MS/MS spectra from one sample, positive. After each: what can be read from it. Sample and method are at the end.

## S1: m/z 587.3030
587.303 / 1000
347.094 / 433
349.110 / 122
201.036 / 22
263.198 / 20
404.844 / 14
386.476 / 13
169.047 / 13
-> Likely formula C27H48O12 ([M+Na]+, ion C27H48NaO12+). Confidence 0.99. Elutes at 4.7 min.
Peaks: 587.303 C27H48NaO12+ precursor; 349.110 C12H22NaO10+; 347.094 C12H20NaO10+; 263.198 C15H28NaO2+; 201.036 C6H10NaO6+

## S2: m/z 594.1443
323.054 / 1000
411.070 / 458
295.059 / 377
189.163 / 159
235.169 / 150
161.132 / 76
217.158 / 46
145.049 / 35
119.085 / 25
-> Ion formula probably C26H28NO15+. Confidence 0.83. Elutes at 5.1 min.
Peaks: 411.070 C21H15O9+; 323.054 C18H11O6+; 295.059 C17H11O5+; 217.158 C15H21O+; 189.163 C14H21+; 161.132 C12H17+

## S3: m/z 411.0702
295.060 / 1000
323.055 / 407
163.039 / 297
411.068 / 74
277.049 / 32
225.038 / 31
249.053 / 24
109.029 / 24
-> Ion formula probably C21H15O9+. Confidence 0.76. Elutes at 5.1 min.
Peaks: 411.068 C21H15O9+ precursor; 323.055 C18H11O6+; 295.060 C17H11O5+; 163.039 C9H7O3+

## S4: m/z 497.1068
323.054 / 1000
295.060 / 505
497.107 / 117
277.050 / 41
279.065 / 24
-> Composition C25H21O11+; not identified further. Confidence 0.97. Elutes at 4.6 min.
Peaks: 497.107 C25H21O11+ precursor; 323.054 C18H11O6+; 295.060 C17H11O5+; 277.050 C17H9O4+

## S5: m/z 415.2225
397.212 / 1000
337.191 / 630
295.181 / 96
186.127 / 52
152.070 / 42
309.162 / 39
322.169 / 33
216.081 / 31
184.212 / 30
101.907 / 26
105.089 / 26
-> Likely formula C23H30N2O5 ([M+H]+, ion C23H31N2O5+). Confidence 0.97. Elutes at 4.7 min.
Structure candidates for C23H30N2O5 [M+H]+, most likely first: 19(S)-Hydroxyconopharyngine, COC(=O)C12CC3CC(C(C)O)C1N(CCc1c2[nH]c2cc(OC)c(OC)cc12)C3 0.17; 3-hydroxy-conopharyngine, CCC1CC2CC3(C(=O)OC)c4[nH]c5cc(OC)c(OC)cc5c4CCN(C2O)C13 0.03; not listed 0.80
Peaks: 397.212 C23H29N2O4+; 337.191 C21H25N2O2+; 186.127 C13H16N+; 152.070 C8H10NO2+

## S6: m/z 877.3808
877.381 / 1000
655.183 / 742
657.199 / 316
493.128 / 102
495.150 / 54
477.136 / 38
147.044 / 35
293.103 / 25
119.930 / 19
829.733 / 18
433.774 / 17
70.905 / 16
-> Likely formula C42H62O18 ([M+Na]+, ion C42H62NaO18+). Class: Prenol lipids. Confidence 0.97. Elutes at 5.0 min.
Peaks: 877.381 C42H62NaO18+ precursor; 657.199 C27H38NaO17+; 655.183 C27H36NaO17+; 495.150 C23H27O12+; 477.136 C21H26NaO11+; 147.044 C9H7O2+

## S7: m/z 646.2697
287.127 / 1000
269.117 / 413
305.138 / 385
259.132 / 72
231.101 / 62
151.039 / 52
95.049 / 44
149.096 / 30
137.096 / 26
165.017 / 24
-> Likely formula C29H40O15 ([M+NH4]+, ion C29H44NO15+). Confidence 0.98. Elutes at 4.8 min.
Peaks: 305.138 C17H21O5+; 287.127 C17H19O4+; 269.117 C17H17O3+; 259.132 C16H19O3+; 231.101 C14H15O3+; 151.039 C8H7O3+; 95.049 C6H7O+

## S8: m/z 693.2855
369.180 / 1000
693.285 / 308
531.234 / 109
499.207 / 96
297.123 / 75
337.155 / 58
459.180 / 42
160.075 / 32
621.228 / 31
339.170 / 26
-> Likely formula C33H44N2O14 ([M+H]+, ion C33H45N2O14+). Class: Organooxygen compounds. Confidence 0.95. Elutes at 4.4 min.
Peaks: 693.285 C33H45N2O14+ precursor; 531.234 C27H35N2O9+; 499.207 C26H31N2O8+; 369.180 C21H25N2O4+; 337.155 C20H21N2O3+; 297.123 C17H17N2O3+

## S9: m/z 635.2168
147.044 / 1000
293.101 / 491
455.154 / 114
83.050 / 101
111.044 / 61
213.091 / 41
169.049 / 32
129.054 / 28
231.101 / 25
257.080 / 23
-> Likely formula C27H38O17 ([M+H]+, ion C27H39O17+). Confidence 0.72. Elutes at 5.0 min.
Peaks: 455.154 C21H27O11+; 293.101 C15H17O6+; 213.091 C14H13O2+; 147.044 C9H7O2+; 111.044 C6H7O2+; 83.050 C5H7O+

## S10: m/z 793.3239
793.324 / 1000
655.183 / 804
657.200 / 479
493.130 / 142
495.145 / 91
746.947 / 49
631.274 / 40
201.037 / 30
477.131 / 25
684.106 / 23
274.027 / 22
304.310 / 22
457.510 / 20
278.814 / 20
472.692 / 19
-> Likely formula C37H54O17 ([M+Na]+, ion C37H54NaO17+). Confidence 0.93. Elutes at 5.0 min.
Peaks: 793.324 C37H54NaO17+ precursor; 657.200 C27H38NaO17+; 655.183 C27H36NaO17+; 631.274 C33H43O12+; 493.130 C21H26NaO12+

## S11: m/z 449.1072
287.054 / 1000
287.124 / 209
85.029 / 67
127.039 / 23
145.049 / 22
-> [M+H]+ of Kaempferol-3-O-glucoside (C21H20O11); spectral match. O=c1c(OC2OC(CO)C(O)C(O)C2O)c(-c2ccc(O)cc2)oc2cc(O)cc(O)c12 The spectrum does not separate it from Kaempferol-4'-glucoside (O=c1c(O)c(-c2ccc(OC3OC(CO)C(O)C(O)C3O)cc2)oc2cc(O)cc(O)c12). (Phenylpropanoids and polyketides / Flavonoids). Elutes at 4.6 min.
Peaks: 287.054 C15H11O6+; 145.049 C6H9O4+; 127.039 C6H7O3+; 85.029 C4H5O2+

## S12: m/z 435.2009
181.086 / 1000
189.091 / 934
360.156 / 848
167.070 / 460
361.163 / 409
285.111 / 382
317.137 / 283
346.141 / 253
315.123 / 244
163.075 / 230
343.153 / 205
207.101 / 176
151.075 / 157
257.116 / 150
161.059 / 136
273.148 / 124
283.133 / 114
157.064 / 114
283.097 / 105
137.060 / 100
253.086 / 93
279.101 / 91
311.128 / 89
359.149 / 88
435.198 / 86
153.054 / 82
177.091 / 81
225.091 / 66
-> Composition C23H31O8+; not identified further. Confidence 0.99. Elutes at 5.0 min.
Peaks: 435.198 C23H31O8+ precursor; 361.163 C20H25O6+; 360.156 C20H24O6+•; 359.149 C20H23O6+; 346.141 C19H22O6+•; 343.153 C20H23O5+; 317.137 C18H21O5+; 315.123 C18H19O5+; 285.111 C17H17O4+; 283.133 C18H19O3+; 273.148 C17H21O3+; 257.116 C16H17O3+; 225.091 C15H13O2+; 207.101 C12H15O3+; 189.091 C12H13O2+; 181.086 C10H13O3+; 177.091 C11H13O2+; 167.070 C9H11O3+; 163.075 C10H11O2+; 161.059 C10H9O2+; 157.064 C11H9O+; 153.054 C8H9O3+; 151.075 C9H11O2+; 137.060 C8H9O2+

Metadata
Sample origin: Rhaphiolepis umbellata
Instrument: Orbitrap Fusion
Sample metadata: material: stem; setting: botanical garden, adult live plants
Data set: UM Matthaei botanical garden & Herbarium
